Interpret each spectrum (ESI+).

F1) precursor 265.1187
83.061 4 C4H7N2+
84.045 20 C4H6NO+
91.054 17 C7H7+ benzyl/tropylium
101.071 4 C4H9N2O+
102.055 4 C4H8NO2+
129.066 12 C5H9N2O2+
130.050 100 C5H8NO3+
131.054 2
136.076 14 C8H10NO+
147.077 11 C5H11N2O3+
148.061 3
151.076 9
198.051 5
ID: Neutral formula C13H16N2O4 ([M+H]+); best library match Phenylacetylglutamine, SMILES NC(=O)CCC(NC(=O)Cc1ccccc1)C(=O)O. Stereochemistry is not determined. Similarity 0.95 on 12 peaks. RT 151 s.

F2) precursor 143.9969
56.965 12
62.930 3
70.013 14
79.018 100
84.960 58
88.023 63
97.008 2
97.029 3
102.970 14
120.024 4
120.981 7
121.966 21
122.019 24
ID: Unassigned. RT 154 s.

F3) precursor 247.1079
56.050 8 C3H6N+
83.061 4 C4H7N2+
84.045 39 C4H6NO+
91.054 100 C7H7+ benzyl/tropylium
92.058 3
101.071 3 C4H9N2O+
102.055 3
124.087 5
129.066 77 C5H9N2O2+
130.050 6
136.076 25 C8H10NO+
218.129 3
247.108 3 C13H15N2O3+ (precursor)
ID: Level 2: Antineoplaston A10 | C13H14N2O3 | [M+H]+ | O=C1CCC(NC(=O)Cc2ccccc2)C(=O)N1. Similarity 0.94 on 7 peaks. RT 159 s.

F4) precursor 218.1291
56.050 100 C3H6N+
58.066 5 C3H8N+
70.065 3 C4H8N+
97.076 19 C5H9N2+
99.092 6
125.071 7
159.092 5 C10H11N2+ (C2H5NO lost)
172.953 4
187.087 6
218.129 14 C12H16N3O+ (precursor)
ID: C12H15N3O, seen as [M+H]+. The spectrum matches Noramidopyrine, CNc1c(C)n(C)n(-c2ccccc2)c1=O (MSI level 2). No standard was run, so an isomer is possible. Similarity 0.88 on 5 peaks. RT 159 s.

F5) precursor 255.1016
84.960 5
95.049 2
105.034 65 C7H5O+ benzoyl
106.037 3
131.049 2 C9H7O+
176.939 4
177.055 10 C10H9O3+ (C6H6 lost)
194.073 5
204.933 3
209.096 100 C15H13O+ (CH2O2 lost)
210.100 7
232.929 7
250.939 5
255.101 16 C16H15O3+ (precursor)
ID: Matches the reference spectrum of Ketoprofen. Formula C16H14O3, ion [M+H]+, structure CC(C(=O)O)c1cccc(C(=O)c2ccccc2)c1. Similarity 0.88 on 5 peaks. RT 162 s.

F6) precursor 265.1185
83.061 4 C4H7N2+
84.045 21 C4H6NO+
91.054 17 C7H7+ benzyl/tropylium
101.071 3 C4H9N2O+
102.055 3 C4H8NO2+
129.066 12 C5H9N2O2+
130.050 100 C5H8NO3+
131.053 3
136.076 16 C8H10NO+
147.077 10 C5H11N2O3+
148.061 4
151.076 8
198.051 4
ID: Putatively Phenylacetylglutamine (C13H16N2O4, [M+H]+): NC(=O)CCC(NC(=O)Cc1ccccc1)C(=O)O No standard was run, so an isomer is possible. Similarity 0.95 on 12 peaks. RT 162 s.

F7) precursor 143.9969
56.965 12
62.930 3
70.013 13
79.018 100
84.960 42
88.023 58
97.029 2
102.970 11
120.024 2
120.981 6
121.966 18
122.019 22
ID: No confident match or formula. RT 164 s.

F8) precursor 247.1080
56.050 8 C3H6N+
83.061 3 C4H7N2+
84.045 42 C4H6NO+
91.054 100 C7H7+ benzyl/tropylium
92.058 3
101.071 2 C4H9N2O+
102.055 3
124.087 7
129.066 74 C5H9N2O2+
130.050 5
136.076 24 C8H10NO+
218.129 4
247.107 2 C13H15N2O3+ (precursor)
ID: C13H14N2O3, seen as [M+H]+. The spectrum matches Antineoplaston A10, O=C1CCC(NC(=O)Cc2ccccc2)C(=O)N1 (MSI level 2). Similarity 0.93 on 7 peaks. RT 169 s.

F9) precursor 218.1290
56.050 100 C3H6N+
58.066 4 C3H8N+
70.066 4 C4H8N+
97.076 20 C5H9N2+
99.092 6
125.071 6
159.092 6 C10H11N2+ (C2H5NO lost)
172.953 5
187.087 7
190.965 2
218.129 15 C12H16N3O+ (precursor)
ID: C12H15N3O, seen as [M+H]+. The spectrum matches Noramidopyrine, CNc1c(C)n(C)n(-c2ccccc2)c1=O (MSI level 2). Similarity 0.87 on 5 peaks. RT 170 s.

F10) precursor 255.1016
84.960 3
95.050 3
105.034 66 C7H5O+ benzoyl
106.037 2
131.049 2 C9H7O+
158.928 2
176.938 3
177.055 11 C10H9O3+ (C6H6 lost)
194.073 4
209.096 100 C15H13O+ (CH2O2 lost)
210.100 7
232.928 7
250.939 5
255.101 15 C16H15O3+ (precursor)
ID: C16H14O3, seen as [M+H]+. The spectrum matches Ketoprofen, c1ccccc1C(=O)c1cccc(C(C)C(=O)O)c1 (MSI level 2). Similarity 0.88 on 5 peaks. RT 173 s.

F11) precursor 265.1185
83.061 4 C4H7N2+
84.045 20 C4H6NO+
91.054 18 C7H7+ benzyl/tropylium
101.071 4 C4H9N2O+
102.055 3 C4H8NO2+
129.066 12 C5H9N2O2+
130.050 100 C5H8NO3+
131.054 3
136.076 13 C8H10NO+
147.077 11 C5H11N2O3+
148.061 4
151.076 8
198.051 4
ID: [M+H]+, C13H16N2O4, NC(=O)CCC(NC(=O)Cc1ccccc1)C(=O)O, Phenylacetylglutamine [level 2] Stereochemistry is not determined. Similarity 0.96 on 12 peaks. RT 173 s.

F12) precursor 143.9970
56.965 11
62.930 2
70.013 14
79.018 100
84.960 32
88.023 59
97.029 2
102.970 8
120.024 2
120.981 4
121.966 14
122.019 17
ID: Unassigned. RT 175 s.

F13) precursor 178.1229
58.066 22 C3H8N+
59.073 2
91.054 13 C7H7+ (C4H9NO lost)
114.092 7 C6H12NO+ (C5H4 lost)
119.049 50 C8H7O+ (C3H9N lost)
120.052 1
131.069 3
178.123 100 C11H16NO+ (precursor)
ID: Ion formula C11H16NO+; adduct and structure open. RT 178 s.
Chance of each structure for C11H16NO [M]+: (3-formylphenyl)methyl-trimethylazanium, C[N+](C)(C)Cc1cccc(C=O)c1, p=30%; (2-formylphenyl)methyl-trimethylazanium, C[N+](C)(C)Cc1ccccc1C=O, p=27%; trimethyl(phenacyl)azanium, C[N+](C)(C)CC(=O)c1ccccc1, p=16%; (4-formylphenyl)methyl-trimethylazanium, C[N+](C)(C)Cc1ccc(C=O)cc1, p=4%; something else, p=23%

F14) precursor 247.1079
56.050 7 C3H6N+
83.061 3 C4H7N2+
84.045 43 C4H6NO+
91.054 100 C7H7+ benzyl/tropylium
92.058 3
101.071 3 C4H9N2O+
102.055 3
124.087 8
129.066 76 C5H9N2O2+
130.050 6
136.076 26 C8H10NO+
218.129 4
247.108 2 C13H15N2O3+ (precursor)
ID: [M+H]+ of Antineoplaston A10 (C13H14N2O3); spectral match. O=C1CCC(NC(=O)Cc2ccccc2)C(=O)N1. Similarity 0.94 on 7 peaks. RT 180 s.

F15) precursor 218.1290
56.050 100 C3H6N+
58.066 4 C3H8N+
70.066 4 C4H8N+
97.076 20 C5H9N2+
99.092 5
125.071 6
159.092 7 C10H11N2+ (C2H5NO lost)
172.953 4
187.087 6
218.130 14 C12H16N3O+ (precursor)
ID: Neutral formula C12H15N3O ([M+H]+); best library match Noramidopyrine, SMILES CNc1c(C)n(C)n(-c2ccccc2)c1=O. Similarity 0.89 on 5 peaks. RT 180 s.

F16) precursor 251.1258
58.029 5
59.050 21 C3H7O+
81.070 5 C6H9+
92.050 3
93.058 24
93.070 4
95.086 5 C7H11+
105.034 3
105.070 3
109.065 3
117.091 4
120.045 4
121.101 3
123.092 4
131.086 3
137.060 16 C8H9O2+
145.102 5 C11H13+
147.080 3
153.055 5 C8H9O3+ (C4H11NaO lost)
165.103 8
173.097 3
187.112 4
205.122 8
208.108 10
209.118 100 C12H17O3+ (H3NaO lost)
215.107 3
233.117 14
251.125 26 C12H20NaO4+ (precursor)
ID: Ion formula C12H20NaO4+; adduct and structure open. This ion alone may not settle the call. RT 181 s.

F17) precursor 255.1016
84.960 4
95.049 3
105.034 61 C7H5O+ benzoyl
131.049 2 C9H7O+
158.928 2
176.939 3
177.055 10 C10H9O3+ (C6H6 lost)
194.073 5
204.934 4
209.096 100 C15H13O+ (CH2O2 lost)
210.100 8
219.138 2
232.928 7
250.938 5
255.101 15 C16H15O3+ (precursor)
ID: Ketoprofen, C16H14O3, [M+H]+, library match (level 2). SMILES CC(C(=O)O)c1cccc(C(=O)c2ccccc2)c1 A positional isomer or stereoisomer could give the same spectrum. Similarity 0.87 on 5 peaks. RT 183 s.

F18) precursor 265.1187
83.061 5 C4H7N2+
84.045 21 C4H6NO+
91.054 18 C7H7+ benzyl/tropylium
101.071 3 C4H9N2O+
102.055 3 C4H8NO2+
129.066 12 C5H9N2O2+
130.050 100 C5H8NO3+
131.054 3
136.076 14 C8H10NO+
147.077 11 C5H11N2O3+
148.060 4
151.076 8
198.051 3
ID: Putatively Phenylacetylglutamine (C13H16N2O4, [M+H]+): NC(=O)CCC(NC(=O)Cc1ccccc1)C(=O)O A positional isomer or stereoisomer could give the same spectrum. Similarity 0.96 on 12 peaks. RT 183 s.

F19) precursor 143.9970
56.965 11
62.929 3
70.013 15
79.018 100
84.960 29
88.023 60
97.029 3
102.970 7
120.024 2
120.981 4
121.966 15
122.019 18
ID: Not annotated. RT 185 s.

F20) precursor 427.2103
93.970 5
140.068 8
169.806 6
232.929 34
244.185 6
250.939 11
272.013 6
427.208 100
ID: No annotation. RT 190 s.

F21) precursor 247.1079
56.050 7 C3H6N+
83.061 3 C4H7N2+
84.045 39 C4H6NO+
91.054 100 C7H7+ benzyl/tropylium
92.058 3
101.071 2 C4H9N2O+
102.055 3
124.087 9
129.066 77 C5H9N2O2+
130.050 5
136.076 22 C8H10NO+
218.129 4
247.108 2 C13H15N2O3+ (precursor)
ID: C13H14N2O3, seen as [M+H]+. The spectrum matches Antineoplaston A10, O=C1CCC(NC(=O)Cc2ccccc2)C(=O)N1 (MSI level 2). Isomers are not excluded. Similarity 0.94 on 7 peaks. RT 190 s.

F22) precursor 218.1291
56.050 100 C3H6N+
58.066 4 C3H8N+
70.066 3 C4H8N+
97.076 19 C5H9N2+
99.092 6
125.071 5
159.092 6 C10H11N2+ (C2H5NO lost)
172.953 4
187.087 6
218.129 14 C12H16N3O+ (precursor)
ID: Level 2: Noramidopyrine | C12H15N3O | [M+H]+ | c1ccc(-n2c(=O)c(NC)c(C)n2C)cc1. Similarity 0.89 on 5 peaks. RT 191 s.

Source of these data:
Acquired on: Q Exactive
Method: C18 positive ESI, Q Exactive
Run type: blank
Dataset: Amerindians UrbanizationGradient
Keywords: feces, urine, skin, urban
Repository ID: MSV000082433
